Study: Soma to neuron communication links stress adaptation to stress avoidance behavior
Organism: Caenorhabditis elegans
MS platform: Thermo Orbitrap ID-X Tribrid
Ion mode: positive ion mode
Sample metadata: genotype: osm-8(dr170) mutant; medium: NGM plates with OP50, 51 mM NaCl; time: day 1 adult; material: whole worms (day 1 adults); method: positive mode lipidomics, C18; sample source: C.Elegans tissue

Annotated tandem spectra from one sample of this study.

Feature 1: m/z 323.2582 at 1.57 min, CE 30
strong (>30%): 323.2591 [precursor] 305.2483 291.8062 235.1684 [C15H23O2+] 202.8431 199.1962 127.1120 [C8H15O+] 123.1169 [C9H15+] 111.0806 [C7H11O+] 83.0493 [C5H7O+] 54.9212
Assignment: Ion formula C20H35O3+; adduct and structure open.

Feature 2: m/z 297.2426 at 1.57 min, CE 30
strong (>30%): 279.2307 [C18H31O2+] 149.1323 [C11H17+] 133.1003 [C10H13+] 123.1172 [C9H15+] 109.1012 [C8H13+] 92.8661
Assignment: Ion formula C18H33O3+; adduct and structure open.

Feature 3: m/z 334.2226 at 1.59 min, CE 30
strong (>30%): 169.0864 [C9H13O3+] 131.0702 [C6H11O3+] 113.0598 [C6H9O2+] 111.0806 [C7H11O+] 109.0648 [C7H9O+] 101.0599 [C5H9O2+] 97.0650 [C6H9O+] 69.0699 [C5H9+] 57.0334 [C3H5O+]
medium (5-30%): 154.1052 115.0752 [C6H11O2+] 102.0922 99.0440 [C5H7O2+] 61.0249
Assignment: Ion formula C16H32NO6+; adduct and structure open.

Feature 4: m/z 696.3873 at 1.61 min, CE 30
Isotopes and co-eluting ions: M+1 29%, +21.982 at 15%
strong (>30%): 184.0733
weak (<5%): 534.2661 184.0520 139.9081 94.8917 86.0965 [C5H12N+]
Assignment: Level 4: C36H50FN7O6 | [M+H]+.

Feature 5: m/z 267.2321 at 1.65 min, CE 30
strong (>30%): 267.2301 [precursor] 211.0909 195.1747 [C13H23O+] 177.1650 161.1342 160.0540 137.1329 [C10H17+] 127.0505 123.1167 [C9H15+] 123.0795 [C8H11O+] 109.1012 [C8H13+]
Assignment: Ion formula C17H31O2+; adduct and structure open. Likely class: Prenol lipids.
Possible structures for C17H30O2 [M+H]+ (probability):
46% Hydroprene, CCOC(=O)C=C(C)C=CCC(C)CCCC(C)C
3% CC(C)C1OCC(C)C2(CC3CCC2(C)C3(C)C)O1
3% ethyl 3,7,11-trimethyldodeca-3,4-dienoate, CCOC(=O)CC(C)=C=CCC(C)CCCC(C)C
48% something else

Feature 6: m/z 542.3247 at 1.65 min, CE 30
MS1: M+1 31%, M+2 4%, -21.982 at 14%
strong (>30%): 184.0732 [C5H15NO4P+]
weak (<5%): 86.0961
Assignment: Ion formula C28H49NO7P+; adduct and structure open.

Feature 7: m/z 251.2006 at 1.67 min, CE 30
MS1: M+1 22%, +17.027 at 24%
strong (>30%): 251.1989 [precursor] 151.1119 [C10H15O+]
medium (5-30%): 233.1179 153.1263 [C10H17O+] 133.0652 [C9H9O+] 123.0810 [C8H11O+] 110.1104 109.0647 [C7H9O+] 85.0935
Assignment: Ion formula C16H27O2+; adduct and structure open.

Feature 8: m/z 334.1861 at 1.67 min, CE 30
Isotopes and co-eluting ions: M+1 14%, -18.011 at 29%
strong (>30%): 149.0599 [C9H9O2+] 131.0702 [C6H11O3+] 113.0599 [C6H9O2+] 101.0598 [C5H9O2+] 97.0645 [C6H9O+] 95.0860 [C7H11+]
medium (5-30%): 169.0853 [C9H13O3+]
Assignment: Ion formula C15H28NO7+; adduct and structure open.

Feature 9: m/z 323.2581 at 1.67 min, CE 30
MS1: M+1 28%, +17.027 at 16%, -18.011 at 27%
strong (>30%): 323.2591 [precursor] 305.2472 [C20H33O2+] 235.1688 [C15H23O2+] 227.9274 216.1909 181.1227 [C11H17O2+] 179.1425 [C12H19O+] 161.1336 151.1497 127.1120 [C8H15O+] 123.0807 [C8H11O+] 121.1013 [C9H13+] 111.0804 [C7H11O+] 109.1010 [C8H13+] 105.1311 95.0853 [C7H11+] 83.0492 [C5H7O+]
Assignment: Ion formula C20H35O3+; adduct and structure open.

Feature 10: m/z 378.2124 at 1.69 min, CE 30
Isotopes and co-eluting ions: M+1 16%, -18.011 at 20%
strong (>30%): 141.0919 123.0802 [C8H11O+] 113.0601 [C6H9O2+] 101.0595 [C5H9O2+] 99.0439 [C5H7O2+] 97.0651 [C6H9O+] 57.0334 [C3H5O+] 55.0542 [C4H7+]
medium (5-30%): 126.9501 85.0640 [C5H9O+] 77.8893
Assignment: Ion C17H32NO8+, likely [M+NH4]+ of C17H28O8; structure open.
Possible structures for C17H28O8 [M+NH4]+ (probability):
29% C(OCC(COCC1CO1)(COCC1CO1)COCC1CO1)C1CO1
5% CCC(=O)OCC(COC(=O)CC)(COC(=O)CC)COC(=O)CC
66% something else

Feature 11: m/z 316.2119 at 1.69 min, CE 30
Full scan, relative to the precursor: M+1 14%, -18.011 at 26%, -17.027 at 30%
strong (>30%): 316.2110 [precursor] 102.0910 [C5H12NO+]
medium (5-30%): 216.1228 [C10H18NO4+] 123.1166 [C9H15+] 117.8812 113.0592 [C6H9O2+] 111.0439 [C6H7O2+] 109.0643 [C7H9O+]
Assignment: Best ion formula, uncertain: C16H30NO5+.
Possible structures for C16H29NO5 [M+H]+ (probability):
22% COC(=O)CCC(=O)OCCN1C(C)(C)CC(O)CC1(C)C
78% something else

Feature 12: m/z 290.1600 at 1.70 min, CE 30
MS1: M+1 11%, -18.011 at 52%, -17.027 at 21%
strong (>30%): 169.0859 [C9H13O3+] 127.0753 [C7H11O2+]
medium (5-30%): 227.1278 [C12H19O4+] 214.0831 [C10H14O5+•] 101.0599 [C5H9O2+]
Assignment: Ion formula C13H24NO6+; adduct and structure open.

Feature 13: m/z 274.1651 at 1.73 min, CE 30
strong (>30%): 257.1364 239.1278 [C13H19O4+] 221.1175 [C13H17O3+] 211.1330 [C12H19O3+] 193.1225 [C12H17O2+] 113.0592 [C6H9O2+] 111.0808 [C7H11O+] 101.0599 [C5H9O2+]
medium (5-30%): 183.8294 66.8940
Assignment: Ion C13H24NO5+, likely [M+NH4]+ of C13H20O5; structure open.
Possible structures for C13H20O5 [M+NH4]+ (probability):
19% CC1CC(C)(C2OC(=O)C(C)C(O)C2C)OC1=O
8% CC(=O)C1(C)CC2(O)CC(C)(C(C)=O)OC2(C)O1
73% something else

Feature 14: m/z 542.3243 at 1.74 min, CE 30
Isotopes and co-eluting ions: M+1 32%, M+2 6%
strong (>30%): 184.0733 [C5H15NO4P+]
medium (5-30%): 542.3238 [precursor] 104.1068 [C5H14NO+]
weak (<5%): 524.3103 86.0963
Assignment: Level 3: LPC 20:5 | C28H48NO7P | [M+H]+.

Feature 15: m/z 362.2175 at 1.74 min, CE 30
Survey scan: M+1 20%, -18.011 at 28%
strong (>30%): 115.0751 [C6H11O2+] 113.0595 [C6H9O2+] 101.0594 [C5H9O2+] 99.0439 [C5H7O2+] 97.0650 [C6H9O+]
medium (5-30%): 333.8812 217.8388 131.0704 [C6H11O3+] 123.0810 [C8H11O+]
Assignment: Ion formula C17H32NO7+; adduct and structure open.

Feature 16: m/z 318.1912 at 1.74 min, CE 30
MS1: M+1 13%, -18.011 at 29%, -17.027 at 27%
strong (>30%): 157.0860 [C8H13O3+] 115.0757 [C6H11O2+] 113.0599 [C6H9O2+] 101.0607 99.0442 [C5H7O2+] 97.0648 [C6H9O+]
Assignment: Ion C15H28NO6+, likely [M+NH4]+ of C15H24O6; structure open.

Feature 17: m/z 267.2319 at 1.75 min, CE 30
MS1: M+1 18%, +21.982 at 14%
strong (>30%): 267.2320 [precursor] 195.1734 [C13H23O+] 177.1644 [C13H21+] 137.1328 [C10H17+] 123.1171 [C9H15+] 123.0801 [C8H11O+] 121.1017 [C9H13+] 109.1010 [C8H13+] 98.9841
medium (5-30%): 167.1429 [C11H19O+] 139.1126 135.1174 [C10H15+] 109.0645 [C7H9O+] 95.0860 [C7H11+]
Assignment: Ion formula C17H31O2+; adduct and structure open.

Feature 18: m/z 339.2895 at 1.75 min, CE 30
strong (>30%): 169.1226 [C10H17O2+] 151.1490 139.1121 [C9H15O+] 135.1164 [C10H15+] 127.1122 [C8H15O+] 123.1169 [C9H15+] 109.1010 [C8H13+] 107.0851 [C8H11+]
Assignment: Ion C21H39O3+, likely [M+H]+ of C21H38O3; structure open.

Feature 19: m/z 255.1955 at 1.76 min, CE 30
strong (>30%): 246.2828 237.1850 [C15H25O2+] 201.0917 195.1394 177.1652 137.1331 [C10H17+] 132.8690 123.1172 [C9H15+] 121.1019 [C9H13+] 111.0804 [C7H11O+] 111.0440 [C6H7O2+] 109.1011 [C8H13+] 62.0601
Assignment: Ion formula C15H27O3+; adduct and structure open.

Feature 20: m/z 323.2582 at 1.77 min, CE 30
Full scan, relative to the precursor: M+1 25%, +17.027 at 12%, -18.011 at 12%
strong (>30%): 323.2584 [precursor] 305.2477 [C20H33O2+] 235.1698 [C15H23O2+] 197.1542 [C12H21O2+] 181.1228 [C11H17O2+] 179.1432 [C12H19O+] 127.1116 [C8H15O+] 109.1013 [C8H13+]
medium (5-30%): 182.1476 161.1334 151.1483 [C11H19+] 123.1168 [C9H15+] 123.0814 123.0422 121.1015 [C9H13+] 113.0968 [C7H13O+] 111.0798 [C7H11O+] 109.9002 109.0911 95.0854 [C7H11+] 83.0491 [C5H7O+]
Assignment: Ion formula C20H35O3+; adduct and structure open.

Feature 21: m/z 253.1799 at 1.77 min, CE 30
strong (>30%): 153.1264 [C10H17O+] 123.1166 [C9H15+] 123.0817 113.0595 [C6H9O2+] 109.1013 [C8H13+] 97.1010 [C7H13+] 85.0655 [C5H9O+] 59.0823
Assignment: Ion formula C15H25O3+; adduct and structure open.

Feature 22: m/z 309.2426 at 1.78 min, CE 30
strong (>30%): 123.0801 [C8H11O+] 111.0804 [C7H11O+] 109.1008 [C8H13+]
Assignment: Ion formula C19H33O3+; adduct and structure open.

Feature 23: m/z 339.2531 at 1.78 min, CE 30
strong (>30%): 328.7461 155.1438 [C10H19O+] 151.1485 [C11H19+] 135.1162 [C10H15+] 127.1119 [C8H15O+] 127.0985 125.0959 [C8H13O+] 123.1185 109.1010 [C8H13+] 97.1009 [C7H13+] 95.0853 [C7H11+] 73.0686 64.9386
Assignment: Ion formula C20H35O4+; adduct and structure open.
Possible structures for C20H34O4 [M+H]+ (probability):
17% Nuapapuin a methyl ester, COC(=O)C(C)C1CCC(C)(CCC2=C(C)CCCC2(C)C)OO1
83% something else

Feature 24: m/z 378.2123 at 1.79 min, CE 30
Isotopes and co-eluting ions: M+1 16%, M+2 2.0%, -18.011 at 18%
strong (>30%): 158.1175 [C8H16NO2+] 142.0988 125.0606 113.0597 [C6H9O2+] 111.0800 [C7H11O+] 101.0594 [C5H9O2+] 99.0443 [C5H7O2+] 97.0648 [C6H9O+] 85.0646 [C5H9O+] 57.0336 [C3H5O+]
Assignment: Ion formula C17H32NO8+; adduct and structure open.

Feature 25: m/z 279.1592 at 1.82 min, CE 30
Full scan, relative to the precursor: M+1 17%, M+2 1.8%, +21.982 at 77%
strong (>30%): 149.0232 [C8H5O3+]
weak (<5%): 57.0698
Assignment: Ion formula C16H23O4+; adduct and structure open.
Possible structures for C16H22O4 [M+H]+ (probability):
32% Dibutyl phthalate, CCCCOC(=O)c1ccccc1C(=O)OCCCC
6% Diisobutyl phthalate, CC(C)COC(=O)c1ccccc1C(=O)OCC(C)C
5% Octyl hydrogen phthalate, CCCCCCCCOC(=O)c1ccccc1C(=O)O
3% Butyl isobutyl phthalate, CCCCOC(=O)c1ccccc1C(=O)OCC(C)C
54% something else
